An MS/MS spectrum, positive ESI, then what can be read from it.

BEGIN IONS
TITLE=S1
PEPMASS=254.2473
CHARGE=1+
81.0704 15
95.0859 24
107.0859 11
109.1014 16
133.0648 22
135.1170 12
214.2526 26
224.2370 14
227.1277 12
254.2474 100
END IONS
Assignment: Ion formula C16H32NO+; adduct and structure open. Another ion of the same compound would help confirm this. Elutes at 4.6 min.
Assigned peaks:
  m/z 81.0704 C6H9+
  m/z 95.0859 C7H11+
  m/z 107.0859 C8H11+
  m/z 109.1014 C8H13+
  m/z 135.1170 C10H15+
  m/z 224.2370 C15H30N+
  m/z 254.2474 precursor

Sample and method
Listed for the study as a whole: Homo sapiens, environmental samples
MS platform: Orbitrap (Q-Exactive)
Preparation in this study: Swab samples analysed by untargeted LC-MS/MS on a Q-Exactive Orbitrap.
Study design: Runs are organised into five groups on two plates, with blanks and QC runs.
Sample: material: swab
Accession: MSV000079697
